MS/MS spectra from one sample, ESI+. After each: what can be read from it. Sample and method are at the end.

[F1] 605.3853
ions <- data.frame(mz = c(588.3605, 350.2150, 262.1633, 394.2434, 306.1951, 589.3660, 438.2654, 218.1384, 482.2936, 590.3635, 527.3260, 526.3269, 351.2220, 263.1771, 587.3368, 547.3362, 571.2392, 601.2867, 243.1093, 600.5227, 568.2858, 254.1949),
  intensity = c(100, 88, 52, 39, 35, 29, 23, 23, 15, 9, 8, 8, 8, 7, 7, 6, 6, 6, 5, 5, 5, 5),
  label = c("C26H54NO13+ loss of NH3", NA, "C12H24NO5+", NA, NA, NA, NA, "C10H20NO4+", NA, NA, NA, "C24H48NO11+ loss of C2H9NO2", NA, NA, NA, "C24H51O13+ loss of C2H6N2", NA, NA, NA, NA, NA, NA))
Ion formula C26H57N2O13+; adduct and structure open. This ion alone may not settle the call. (p = 0.95). Observed at 172 s.

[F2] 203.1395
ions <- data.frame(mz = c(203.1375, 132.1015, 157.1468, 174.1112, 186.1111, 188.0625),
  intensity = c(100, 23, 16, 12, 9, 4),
  label = c("C9H19N2O3+ precursor", "C6H14NO2+ loss of C3H5NO", NA, "C8H16NO3+ loss of CH3N", "C9H16NO3+ loss of NH3", NA))
C9H19N2O3+; most likely C9H18N2O3 as [M+H]+. No structure assigned. (p = 0.95). Observed at 53 s.

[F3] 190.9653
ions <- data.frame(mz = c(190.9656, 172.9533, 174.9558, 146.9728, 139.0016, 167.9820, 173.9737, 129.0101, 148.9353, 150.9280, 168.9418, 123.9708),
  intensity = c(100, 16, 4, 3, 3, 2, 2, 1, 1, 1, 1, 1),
  label = c("C7H5Cl2O2+ precursor", "C7H3Cl2O+ loss of H2O", NA, NA, NA, NA, NA, NA, NA, NA, NA, NA))
C7H5Cl2O2+; most likely C7H4Cl2O2 as [M+H]+. No structure assigned. Likely class: Benzene and substituted derivatives. (p = 0.95). Observed at 240 s.
Candidates for C7H4Cl2O2 [M+H]+, with the chance of each: 2,4-Dichlorobenzoic acid, O=C(O)c1ccc(Cl)cc1Cl: 0.32; 2,6-dichlorobenzoic acid, O=C(O)c1c(Cl)cccc1Cl: 0.18; 2,5-dichlorobenzoic acid, O=C(O)c1cc(Cl)ccc1Cl: 0.06; 3,4-dichlorobenzoic acid, O=C(O)c1ccc(Cl)c(Cl)c1: 0.06; not listed: 0.38

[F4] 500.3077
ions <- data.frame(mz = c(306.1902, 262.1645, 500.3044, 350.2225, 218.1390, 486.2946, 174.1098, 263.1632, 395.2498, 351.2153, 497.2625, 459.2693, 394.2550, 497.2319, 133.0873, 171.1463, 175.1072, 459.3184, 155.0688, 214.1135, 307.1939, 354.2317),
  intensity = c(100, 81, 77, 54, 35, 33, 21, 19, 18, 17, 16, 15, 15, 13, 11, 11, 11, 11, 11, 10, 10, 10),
  label = c("C14H28NO6+", "C12H24NO5+", "C22H46NO11+ precursor", NA, "C10H20NO4+", "C21H44NO11+ loss of CH2", NA, "C16H23O3+", NA, "C20H31O5+", NA, NA, NA, NA, "C6H13O3+", NA, NA, NA, "C8H11O3+", NA, NA, NA))
Ion formula C22H46NO11+; adduct and structure open. This ion alone may not settle the call. (p = 0.90). Observed at 162 s.

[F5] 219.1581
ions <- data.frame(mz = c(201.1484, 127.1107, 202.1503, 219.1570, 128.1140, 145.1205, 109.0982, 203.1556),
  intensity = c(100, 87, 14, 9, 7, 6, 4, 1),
  label = c("C11H21O3+ loss of H2O", "C8H15O+ loss of C3H8O3", NA, "C11H23O4+ precursor", NA, "C8H17O2+ loss of C3H6O2", NA, NA))
Ion formula C11H23O4+; adduct and structure open. Likely class: Glycerolipids. (p = 1.00). Observed at 255 s.

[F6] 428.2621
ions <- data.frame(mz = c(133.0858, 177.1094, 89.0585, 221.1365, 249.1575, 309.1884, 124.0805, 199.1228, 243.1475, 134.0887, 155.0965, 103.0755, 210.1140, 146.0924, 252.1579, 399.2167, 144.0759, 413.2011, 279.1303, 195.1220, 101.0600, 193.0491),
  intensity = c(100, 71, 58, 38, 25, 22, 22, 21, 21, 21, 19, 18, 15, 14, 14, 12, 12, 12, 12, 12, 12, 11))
Unassigned. Observed at 199 s.

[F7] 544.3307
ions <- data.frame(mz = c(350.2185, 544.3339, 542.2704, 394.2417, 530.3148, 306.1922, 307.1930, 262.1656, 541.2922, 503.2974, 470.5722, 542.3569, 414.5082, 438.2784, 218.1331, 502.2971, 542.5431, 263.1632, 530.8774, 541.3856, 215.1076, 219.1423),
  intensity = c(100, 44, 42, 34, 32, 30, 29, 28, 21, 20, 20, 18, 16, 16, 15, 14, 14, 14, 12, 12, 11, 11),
  label = c("C16H32NO7+", "C24H50NO12+ precursor", NA, "C18H36NO8+", "C23H48NO12+ loss of CH2", "C14H28NO6+", NA, "C12H24NO5+", NA, NA, NA, NA, NA, NA, NA, NA, NA, "C16H23O3+", NA, NA, "C14H15O2+", NA))
Ion formula C24H50NO12+; adduct and structure open. This ion alone may not settle the call. (p = 0.97). Observed at 167 s.

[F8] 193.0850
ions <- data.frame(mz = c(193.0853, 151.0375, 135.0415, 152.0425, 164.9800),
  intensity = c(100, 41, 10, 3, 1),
  label = c("C11H13O3+ precursor", "C8H7O3+ loss of C3H6", NA, NA, NA))
Ion formula C11H13O3+; adduct and structure open. (p = 0.98). Observed at 151 s.

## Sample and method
Sample origin: Homo sapiens
MS platform: maXis
Preparation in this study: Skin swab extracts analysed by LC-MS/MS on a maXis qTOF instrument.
Material: skin swab extract
Data set: skin swabs
